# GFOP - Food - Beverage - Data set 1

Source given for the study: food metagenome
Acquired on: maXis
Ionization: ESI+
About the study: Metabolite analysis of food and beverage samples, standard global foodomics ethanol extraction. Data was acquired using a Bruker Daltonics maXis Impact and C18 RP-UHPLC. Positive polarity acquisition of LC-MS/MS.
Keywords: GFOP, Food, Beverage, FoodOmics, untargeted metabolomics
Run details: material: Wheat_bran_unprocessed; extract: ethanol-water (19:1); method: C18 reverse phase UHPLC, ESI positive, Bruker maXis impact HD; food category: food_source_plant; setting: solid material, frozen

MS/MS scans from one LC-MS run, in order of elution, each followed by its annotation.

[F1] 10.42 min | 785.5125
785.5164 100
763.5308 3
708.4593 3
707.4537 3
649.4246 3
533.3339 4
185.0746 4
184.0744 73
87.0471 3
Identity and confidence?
No annotation.

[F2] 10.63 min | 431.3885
431.3903 8 precursor
429.3747 24
429.3107 4
317.2407 4
233.1532 3
219.1364 18
215.1430 6 C15H19O+
205.1206 15
192.1114 5
191.1075 16 C12H15O2+
189.0922 4
187.1486 4
187.1118 5 C13H15O+
178.0959 5
177.0909 18 C11H13O2+
175.1120 5 C12H15O+
167.0690 10
166.0946 12
165.0908 100 C10H13O2+
163.1121 21 C11H15O+
151.0727 9
149.1328 4
149.0951 13
137.0957 6 C9H13O+
137.0612 9
135.1167 4 C10H15+
135.0786 4
123.0443 88 C7H7O2+
85.1010 4
What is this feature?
The ion is C29H51O2+.

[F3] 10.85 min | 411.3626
411.3638 46 precursor
313.2528 13 C22H33O+ loss of C7H14
299.2384 5 C21H31O+
253.1969 5
213.1638 7 C16H21+
199.1459 5
187.1486 7 C14H19+
185.1352 7
177.1287 5
175.1474 5
173.1324 5 C13H17+
163.1126 4 C11H15O+
161.1326 7 C12H17+
159.1170 5 C12H15+
151.0768 16
150.0674 6
149.1321 4 C11H17+
149.0968 6 C10H13O+
147.1177 10 C11H15+
145.1022 9 C11H13+
137.1311 5
135.1164 9 C10H15+
133.1024 6 C10H13+
123.1166 5 C9H15+
123.0796 15
121.1013 14 C9H13+
119.0851 6 C9H11+
110.0685 8
109.1011 14 C8H13+
109.0650 100 C7H9O+
107.0848 7 C8H11+
97.1027 4
97.0650 58 C6H9O+
95.0855 10 C7H11+
93.0701 5 C7H9+
81.0704 4 C6H9+
What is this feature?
Likely formula C29H46O ([M+H]+, ion C29H47O+).
Possible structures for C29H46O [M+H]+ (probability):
Stigmasta-4,22-dien-3-one, CCC(C=CC(C)C1CCC2C3CCC4=CC(=O)CCC4(C)C3CCC12C)C(C)C: 0.21
C=C(CCC(C)C1CCC2C3CCC4=CC(=O)CCC4(C)C3CCC12C)C(C)CC: 0.03
not listed: 0.76

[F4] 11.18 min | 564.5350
564.5306 6 precursor
562.4983 6
562.4291 7
562.3177 6
561.3853 5
561.3257 16
548.5342 16
547.5266 42
546.5257 100 C36H68NO2+ loss of H2O
546.4147 5
529.5169 5
528.5192 17
343.1967 12
327.3369 11
312.3209 6
311.3119 7
310.3096 25 C20H40NO+
309.3219 8
302.3023 12
300.2893 7 C18H38NO2+
299.3044 19
298.2752 13 C18H36NO2+
285.2991 21
284.2943 98 C18H38NO+
283.2856 11
282.2806 46 C18H36NO+
280.2640 14 C18H34NO+
268.2875 7
267.2818 6
266.2835 48 C18H36N+
254.2827 7
115.9674 7
109.1011 5 C8H13+
95.0886 7
What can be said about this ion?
Likely formula C36H69NO3 ([M+H]+, ion C36H70NO3+).

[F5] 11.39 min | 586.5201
325.2931 5
324.2901 22 C20H38NO2+
308.2864 2
307.2820 22
306.2793 100 C20H36NO+
Which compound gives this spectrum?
Likely formula C38H67NO3 ([M+H]+, ion C38H68NO3+). Class: Fatty Acyls.
Possible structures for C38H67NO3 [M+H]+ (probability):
CCCCCC=CCC=CCCCCCCCC(=O)NCCOC(=O)CCCCCCCC=CCC=CCCCCC (in silico): 0.18
CCCCCC=CCC=CCCCCCCCC(=O)N(CCO)C(=O)CCCCCCCC=CCC=CCCCCC: 0.04
not listed: 0.78
